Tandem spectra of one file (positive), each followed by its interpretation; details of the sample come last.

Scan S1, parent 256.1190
93.071=36, 107.087=31, 109.066=37
122.061=52 C7H8NO+, 123.082=35, 136.077=74 C8H10NO+
149.097=32, 150.056=39, 151.077=52 C9H11O2+
164.072=124 C9H10NO2+ (C3H8O3 lost), 168.103=35, 177.092=44 C11H13O2+ (CH5NO3 lost)
179.072=46 C10H11O3+ (C2H7NO2 lost), 182.083=105 C9H12NO3+ (C3H6O2 lost), 191.108=50
192.067=355 C10H10NO3+ (C2H8O2 lost), 193.070=30, 196.098=284 C10H14NO3+ (C2H4O2 lost)
219.103=35, 224.093=999 C11H14NO4+ (CH4O lost), 225.096=96
256.118=79 precursor
-> C12H18NO5+; most likely C12H17NO5 as [M+H]+. No structure assigned. Observed at 318 s.

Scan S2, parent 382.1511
83.051=509 C5H7O+, 96.082=499 C6H10N+, 157.102=518 C12H13+
159.082=485 C11H11O+, 173.098=607 C12H13O+, 175.077=513 C11H11O2+
187.113=493 C13H15O+, 201.092=558 C13H13O2+, 213.093=475 C14H13O2+
215.108=662 C14H15O2+, 217.087=488 C13H13O3+, 231.103=563 C14H15O3+
259.099=566 C15H15O4+, 301.110=500 C17H17O5+ (CH7NO3 lost), 304.122=632
319.121=577 C17H19O6+ (CH5NO2 lost), 347.115=508 C18H19O7+ (H2O + NH3 lost), 347.153=474
350.127=710 C17H20NO7+ (CH4O lost), 364.143=999 C18H22NO7+ (H2O lost), 365.129=647
382.154=793 precursor
-> Best ion formula, uncertain: C18H24NO8+. Observed at 292 s.

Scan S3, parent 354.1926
88.041=449 C3H6NO2+, 94.066=168 C6H8N+, 95.087=473 C7H11+
109.066=127 C7H9O+, 119.087=138 C9H11+, 145.102=132
159.082=124 C11H11O+, 161.097=130 C11H13O+, 173.098=157 C12H13O+
187.113=145 C13H15O+, 189.092=144 C12H13O2+, 203.108=158 C13H15O2+
215.108=126, 231.103=153, 245.119=130 C15H17O3+
276.126=129 C15H18NO4+ (C3H10O2 lost), 291.125=126 C16H19O5+ (C2H9NO lost), 308.188=998 C17H26NO4+ (CH2O2 lost)
322.131=187, 336.147=230, 337.132=157
354.193=999 precursor
-> The ion is C18H28NO6+. Observed at 310 s.

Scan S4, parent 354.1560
109.066=514 C7H9O+, 114.093=574, 119.087=492 C9H11+
159.082=476 C11H11O+, 161.097=480 C11H13O+, 173.097=614 C12H13O+
175.076=506 C11H11O2+, 189.092=494 C12H13O2+, 203.108=529 C13H15O2+
215.108=503 C14H15O2+, 231.103=707 C14H15O3+, 245.119=460 C15H17O3+
273.114=472 C16H17O4+ (CH7NO3 lost), 276.125=529 C15H18NO4+ (C2H6O3 lost), 277.112=461
291.125=608 C16H19O5+ (CH5NO2 lost), 304.120=527 C16H18NO5+ (CH6O2 lost), 319.120=565 C17H19O6+ (H2O + NH3 lost)
322.131=851 C16H20NO6+ (CH4O lost), 336.147=999 C17H22NO6+ (H2O lost), 337.132=720 C17H21O7+ (NH3 lost)
354.157=973 precursor
-> The ion is C17H24NO7+. Observed at 305 s.

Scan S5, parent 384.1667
89.061=727 C4H9O2+, 109.066=702 C7H9O+, 119.087=591 C9H11+
120.082=792, 159.082=592 C11H11O+, 163.076=567 C10H11O2+
173.098=703 C12H13O+, 189.092=588 C12H13O2+, 201.092=589 C13H13O2+
203.108=612 C13H15O2+, 215.108=682 C14H15O2+, 217.088=593 C13H13O3+
243.103=727 C15H15O3+, 261.114=639 C15H17O4+, 289.110=716 C16H17O5+ (C2H9NO3 lost)
303.125=741 C17H19O5+ (CH7NO3 lost), 321.136=763 C17H21O6+ (CH5NO2 lost), 349.131=999 C18H21O7+ (H2O + NH3 lost)
352.143=682 C17H22NO7+ (CH4O lost), 366.160=680, 367.140=929
384.170=918 precursor
-> The ion is C18H26NO8+. Observed at 298 s.

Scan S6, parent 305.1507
81.071=74 C6H9+, 95.087=170 C7H11+, 98.061=429 C5H8NO+
98.098=74 C6H12N+, 99.045=243 C5H7O2+, 107.050=83 C7H7O+
115.040=99 C5H7O3+, 123.082=97, 124.077=65 C7H10NO+
140.108=118 C8H14NO+, 150.056=99 C8H8NO2+, 157.102=60 C12H13+
172.134=210, 173.097=61 C12H13O+, 185.097=60 C13H13O+
187.113=60 C13H15O+, 245.130=202 C14H17N2O2+ (C2H4O2 lost), 260.130=77 C15H18NO3+ (CH3NO lost)
273.125=112 C15H17N2O3+ (CH4O lost), 287.139=100, 288.126=99 C16H18NO4+ (NH3 lost)
305.151=999 precursor
-> The ion is C16H21N2O4+. Observed at 283 s.

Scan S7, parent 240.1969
69.071=31 C5H9+, 81.071=20 C6H9+, 84.082=265 C5H10N+
93.071=24 C7H9+, 97.066=20 C6H9O+, 99.045=19 C5H7O2+
104.072=18 C4H10NO2+, 107.087=25 C8H11+, 109.066=18 C7H9O+
109.102=25 C8H13+, 121.066=21 C8H9O+, 121.102=18
123.082=21, 135.082=30, 139.076=21 C8H11O2+
163.076=30, 167.072=37, 181.087=34
195.103=26, 222.114=19, 223.096=23
240.197=999 precursor
-> The ion is C14H26NO2+. Observed at 308 s.

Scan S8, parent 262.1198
69.071=91 C5H9+, 86.098=102 C5H12N+, 97.066=11 C6H9O+
124.077=12, 145.102=9, 148.052=20 C7H6N3O+
149.036=83 C7H5N2O2+, 159.082=9, 173.109=39 C11H13N2+ (C2H3NO3 lost)
174.068=21 C9H8N3O+ (C4H8O2 lost), 199.088=31 C12H11N2O+ (CH5NO2 lost), 202.063=122 C10H8N3O2+ (C3H8O lost)
216.116=37 C12H14N3O+ (CH2O2 lost), 217.099=385 C12H13N2O2+ (CH3NO lost), 218.102=20
220.073=230 C10H10N3O3+ (C3H6 lost), 221.076=12, 230.119=19
234.125=181 C12H16N3O2+ (CO lost), 235.129=11, 244.109=12 C13H14N3O2+ (H2O lost)
262.121=999 precursor
-> [M+H]+ of Imazapyr (C13H15N3O3); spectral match. CC(C)C1(C)N=C(c2ncccc2C(=O)O)NC1=O Isomers are not excluded. Observed at 313 s.

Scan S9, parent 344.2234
62.061=53 C2H8NO+, 81.071=70 C6H9+, 84.082=46 C5H10N+
95.087=24, 101.025=47 C4H5O3+, 102.093=999 C5H12NO+
103.096=25, 119.035=31, 123.118=181 C9H15+
128.108=37, 177.153=68, 184.171=28
202.161=54 C14H20N+, 300.234=156 C20H30NO+ (CO2 lost), 308.260=25
344.227=353 precursor
-> The ion is C21H30NO3+. Observed at 313 s.

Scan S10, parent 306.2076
85.066=78 C5H9O+, 119.087=61 C9H11+, 124.077=62 C7H10NO+
136.077=64 C8H10NO+, 145.102=75, 149.061=360 C9H9O2+
157.102=69 C12H13+, 159.082=65 C11H11O+, 164.072=78 C9H10NO2+
166.088=140 C9H12NO2+, 173.097=80 C12H13O+, 187.113=62 C13H15O+
201.092=92, 206.119=414 C12H16NO2+, 215.107=70
261.117=65, 262.145=86 C15H20NO3+ (C3H8 lost), 275.104=94
275.141=100, 288.126=76, 289.117=92
306.209=999 precursor
-> The ion is C18H28NO3+. Observed at 299 s.

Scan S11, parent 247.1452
105.071=47 C8H9+, 124.077=64 C7H10NO+, 131.087=50 C10H11+
141.092=67 C8H13O2+, 145.102=60, 159.082=57 C11H11O+ (C3H8N2O lost)
159.118=78 C12H15+ (C2H4N2O2 lost), 173.097=61 C12H13O+ (C2H6N2O lost), 174.093=162 C11H12NO+ (C3H7NO lost)
174.129=116 C12H16N+ (C2H3NO2 lost), 176.108=49 C11H14NO+ (C3H5NO lost), 187.076=60 C12H11O2+ (C2H8N2 lost)
187.113=76 C13H15O+ (CH4N2O lost), 188.108=106 C12H14NO+ (C2H5NO lost), 201.128=49
202.087=51 C12H12NO2+ (C2H7N lost), 202.124=999 C13H16NO+ (CH3NO lost), 203.127=72
212.109=81 C14H14NO+ (H2O + NH3 lost), 215.120=128 C13H15N2O+ (CH4O lost), 230.119=370 C14H16NO2+ (NH3 lost)
247.146=737 precursor
-> The ion is C14H19N2O2+. Observed at 307 s.

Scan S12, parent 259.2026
69.071=55 C5H9+, 86.098=999 C5H12N+, 87.101=35
95.062=27, 111.057=23, 142.033=100
146.119=274 C7H16NO2+, 170.028=23, 200.050=60
227.119=39, 259.204=23 precursor
-> C13H27N2O3+; most likely C13H26N2O3 as [M+H]+. No structure assigned. Class: Carboxylic acids and derivatives. Observed at 286 s.

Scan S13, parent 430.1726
59.051=401 C3H7O+, 83.051=515 C5H7O+, 86.098=999
89.061=466 C4H9O2+, 95.050=566 C6H7O+, 99.045=387 C5H7O2+
109.066=473 C7H9O+, 117.056=725 C5H9O3+, 125.061=385 C7H9O2+
159.082=439 C11H11O+, 173.097=404 C12H13O+, 201.093=486 C13H13O2+
205.087=406 C12H13O3+, 227.109=384 C15H15O2+, 289.110=406 C16H17O5+
317.105=491 C17H17O6+, 335.117=551 C17H19O7+ (C2H9NO3 lost), 349.132=582 C18H21O7+ (CH7NO3 lost)
363.111=400 C18H19O8+ (CH9NO2 lost), 367.142=495 C18H23O8+ (CH5NO2 lost), 377.121=518
395.134=885
-> The ion is C19H28NO10+. Observed at 301 s.

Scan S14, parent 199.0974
79.056=102 C6H7+, 85.030=67 C4H5O2+, 91.056=201 C7H7+
93.071=660 C7H9+, 97.066=35, 107.050=137 C7H7O+ (C3H8O3 lost)
107.087=143 C8H11+ (C2H4O4 lost), 117.071=231 C9H9+ (CH6O4 lost), 119.087=42 C9H11+ (CH4O4 lost)
121.066=139 C8H9O+ (C2H6O3 lost), 125.097=39, 135.081=999
136.085=64, 138.092=61, 139.076=59 C8H11O2+ (C2H4O2 lost)
145.066=92 C10H9O+ (3 H2O lost), 153.092=358 C9H13O2+ (CH2O2 lost), 163.077=729 C10H11O2+ (2 H2O lost)
164.080=50, 166.087=73, 181.087=191 C10H13O3+ (H2O lost)
199.098=502 precursor
-> C10H15O4+; most likely C10H14O4 as [M+H]+. No structure assigned. Observed at 311 s.

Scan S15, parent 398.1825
83.051=634 C5H7O+, 95.050=570 C6H7O+, 99.045=550 C5H7O2+
109.066=553 C7H9O+, 173.097=533 C12H13O+, 175.077=513 C11H11O2+
189.092=550 C12H13O2+, 201.092=579 C13H13O2+, 203.108=627 C13H15O2+
205.087=522 C12H13O3+, 213.094=573 C14H13O2+, 215.108=634 C14H15O2+
217.088=531 C13H13O3+, 229.124=542 C15H17O2+, 231.103=682 C14H15O3+
245.119=516 C15H17O3+, 257.119=582 C16H17O3+, 303.125=562 C17H19O5+ (C2H9NO3 lost)
317.141=787 C18H21O5+ (CH7NO3 lost), 363.146=999 C19H23O7+ (H2O + NH3 lost), 381.160=884 C19H25O8+ (NH3 lost)
398.183=619 precursor
-> Best ion formula, uncertain: C19H28NO8+. Observed at 314 s.

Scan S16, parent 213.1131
71.051=140 C4H7O+, 91.056=454 C7H7+, 93.071=113 C7H9+
95.050=387 C6H7O+, 97.066=76 C6H9O+, 99.045=999 C5H7O2+
105.071=49 C8H9+, 107.087=103 C8H11+, 109.066=59 C7H9O+
111.045=52 C6H7O2+, 111.082=42 C7H11O+, 117.071=48 C9H9+ (C2H8O4 lost)
131.087=176 C10H11+ (CH6O4 lost), 135.082=252, 149.097=302 C10H13O+ (CH2O2 + H2O lost)
153.056=55 C8H9O3+ (C3H8O lost), 153.092=115 C9H13O2+ (C2H4O2 lost), 159.082=65 C11H11O+ (3 H2O lost)
167.108=79 C10H15O2+ (CH2O2 lost), 177.092=514 C11H13O2+ (2 H2O lost), 195.103=283 C11H15O3+ (H2O lost)
213.113=64 precursor
-> C11H17O4+; most likely C11H16O4 as [M+H]+. No structure assigned. Observed at 318 s.
Structure candidates for C11H16O4 [M+H]+, most likely first: 1-(2-methyl-5-oxooxolan-2-yl)hexane-2,5-dione, CC(=O)CCC(=O)CC1(C)CCC(=O)O1: 0.28 | 4-[(2-methyl-5-oxooxolan-2-yl)methyl]pent-4-enoic acid, C=C(CCC(=O)O)CC1(C)CCC(=O)O1: 0.04 | not listed: 0.68

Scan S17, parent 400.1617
83.050=474 C5H7O+, 95.050=422 C6H7O+, 99.045=438 C5H7O2+
109.066=516 C7H9O+, 117.056=999 C5H9O3+, 173.098=460 C12H13O+
189.092=487 C12H13O2+, 201.092=433 C13H13O2+, 215.108=458 C14H15O2+
217.087=474 C13H13O3+, 231.103=555 C14H15O3+, 259.099=469 C15H15O4+
277.110=433 C15H17O5+, 305.105=518 C16H17O6+ (C2H9NO3 lost), 319.120=553 C17H19O6+ (CH7NO3 lost)
337.131=745 C17H21O7+ (CH5NO2 lost), 365.126=864 C18H21O8+ (H2O + NH3 lost), 365.163=420
368.134=418, 382.150=467, 383.131=622
400.161=864 precursor
-> The ion is C18H26NO9+. Observed at 302 s.

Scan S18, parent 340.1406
80.051=221 C5H6N+, 88.041=999 C3H6NO2+, 89.061=360 C4H9O2+
95.087=553 C7H11+, 103.040=245 C4H7O3+, 119.087=243 C9H11+
161.097=294 C11H13O+, 173.097=287 C12H13O+, 175.113=248 C12H15O+
189.092=224 C12H13O2+, 191.108=264 C12H15O2+, 202.124=272 C13H16NO+
203.108=295 C13H15O2+, 248.094=234 C13H14NO4+ (C3H8O3 lost), 248.131=269 C14H18NO3+ (C2H4O4 lost)
262.110=293 C14H16NO4+ (C2H6O3 lost), 280.157=873, 294.137=220 C15H20NO5+ (CH2O2 lost)
308.115=297 C15H18NO6+ (CH4O lost), 322.131=449 C16H20NO6+ (H2O lost), 322.168=225
340.141=363 precursor
-> C16H22NO7+; most likely C16H21NO7 as [M+H]+. No structure assigned. Observed at 286 s.

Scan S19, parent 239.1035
69.071=29 C5H9+, 123.082=28, 133.077=34 C8H9N2+
133.102=27, 137.061=25 C8H9O2+, 151.077=28 C9H11O2+ (C2H4N2O2 lost)
161.072=256 C9H9N2O+ (C2H6O3 lost), 166.087=28 C9H12NO2+ (C2H3NO2 lost), 178.087=33 C10H12NO2+ (CH3NO2 lost)
179.070=31, 179.083=95 C9H11N2O2+ (C2H4O2 lost), 179.106=30
180.090=56 C9H12N2O2+•, 184.025=47, 189.068=44 C10H9N2O2+ (CH6O2 lost)
193.099=65 C10H13N2O2+ (CH2O2 lost), 207.078=171 C10H11N2O3+ (CH4O lost), 208.061=27 C10H10NO4+ (CH5N lost)
208.098=33, 221.095=136 C11H13N2O3+ (H2O lost), 221.118=26
239.105=999 precursor
-> C11H15N2O4+; most likely C11H14N2O4 as [M+H]+. No structure assigned. Observed at 293 s.
Structure candidates for C11H14N2O4 [M+H]+, most likely first: 3-[5-(3-methoxy-3-oxopropyl)pyrazin-2-yl]propanoic acid, COC(=O)CCc1cnc(CCC(=O)O)cn1: 0.17 | not listed: 0.83

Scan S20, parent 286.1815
70.067=14 C4H8N+, 91.055=15 C7H7+, 93.071=15 C7H9+
95.087=17 C7H11+, 96.082=38 C6H10N+, 99.045=15 C5H7O2+
111.045=17 C6H7O2+, 119.087=16 C9H11+, 122.061=13 C7H8NO+
123.082=17, 131.087=14 C10H11+, 136.077=17 C8H10NO+
137.097=13 C9H13O+, 167.072=13, 169.102=14 C13H13+
181.087=14, 184.171=15, 226.109=17
226.161=56 C16H20N+ (C2H4O2 lost), 254.104=18, 259.148=14
286.182=999 precursor
-> The ion is C18H24NO2+. Observed at 312 s.

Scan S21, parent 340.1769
74.025=384 C2H4NO2+, 80.051=386 C5H6N+, 95.087=803 C7H11+
109.066=284 C7H9O+, 119.087=431 C9H11+, 133.102=444
147.082=328 C10H11O+, 161.097=415 C11H13O+, 173.097=302 C12H13O+
175.113=755 C12H15O+, 189.093=299 C12H13O2+, 202.124=400 C13H16NO+
203.108=814 C13H15O2+, 207.139=312 C13H19O2+, 234.150=277 C14H20NO2+
262.110=278 C14H16NO4+ (C3H10O2 lost), 262.146=340 C15H20NO3+ (C2H6O3 lost), 280.121=299 C14H18NO5+ (C3H8O lost)
280.157=297 C15H22NO4+ (C2H4O2 lost), 294.172=999 C16H24NO4+ (CH2O2 lost), 308.115=319
322.132=337
-> C17H26NO6+; most likely C17H25NO6 as [M+H]+. No structure assigned. Class: Carboxylic acids and derivatives. Observed at 314 s.

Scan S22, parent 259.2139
55.019=42 C3H3O+, 55.056=33, 60.057=380
72.046=33, 84.046=92 C4H6NO+, 86.098=999 C5H12N+
87.101=39, 97.102=40 C7H13+, 107.087=32
114.067=404 C4H8N3O+, 114.129=121 C7H16N+, 135.081=32
142.033=34, 146.119=364 C7H16NO2+, 152.108=42 C9H14NO+
168.139=433 C10H18NO+ (C2H9N3O lost), 200.051=57, 200.166=165 C11H22NO2+ (CH5N3 lost)
210.162=163 C11H20N3O+ (CH7NO lost), 242.098=80, 242.189=44 C12H24N3O2+ (NH3 lost)
259.215=264 precursor
-> Level 4: C12H26N4O2 | [M+H]+. Observed at 298 s.

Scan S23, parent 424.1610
83.051=662 C5H7O+, 95.050=561 C6H7O+, 109.066=547 C7H9O+
119.087=566 C9H11+, 120.082=999, 121.066=524 C8H9O+
173.097=542 C12H13O+, 180.103=635 C10H14NO2+, 185.097=595 C13H13O+
211.114=518 C15H15O+, 213.093=575 C14H13O2+, 215.108=536 C14H15O2+
217.122=536, 227.108=712 C15H15O2+, 229.124=524 C15H17O2+
299.131=531 C18H19O4+, 347.118=564, 361.131=583 C19H21O7+ (CH5NO2 lost)
392.134=532, 405.164=566, 406.151=937
407.135=838 C20H23O9+ (NH3 lost)
-> The ion is C20H26NO9+. Observed at 291 s.

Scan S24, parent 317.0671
271.136=20, 285.125=21, 302.044=939 C15H10O7+•
303.048=124, 317.068=999 precursor
-> The ion is C16H13O7+. Observed at 307 s.

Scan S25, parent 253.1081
93.071=89 C7H9+, 105.071=99 C8H9+, 107.087=87 C8H11+
119.087=113 C9H11+, 121.066=82 C8H9O+, 147.082=133 C10H11O+
149.097=80 C10H13O+, 151.077=115 C9H11O2+, 165.092=98 C10H13O2+ (C3H4O3 lost)
175.077=142 C11H11O2+ (C2H6O3 lost), 177.092=96 C11H13O2+ (C2H4O3 lost), 179.071=76 C10H11O3+ (C3H6O2 lost)
193.087=250 C11H13O3+ (C2H4O2 lost), 207.102=167, 211.098=999 C11H15O4+ (C2H2O lost)
212.102=95, 220.098=81, 221.083=77 C12H13O4+ (CH4O lost)
222.077=79, 235.096=89, 235.132=82
253.107=444 precursor
-> The ion is C13H17O5+. Observed at 317 s.

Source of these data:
Listed for the study as a whole: Synechococcus, environmental samples
Mass spectrometer: Q Exactive
Sample: material: marine DOM; method: Pos mode, MS2
Dataset: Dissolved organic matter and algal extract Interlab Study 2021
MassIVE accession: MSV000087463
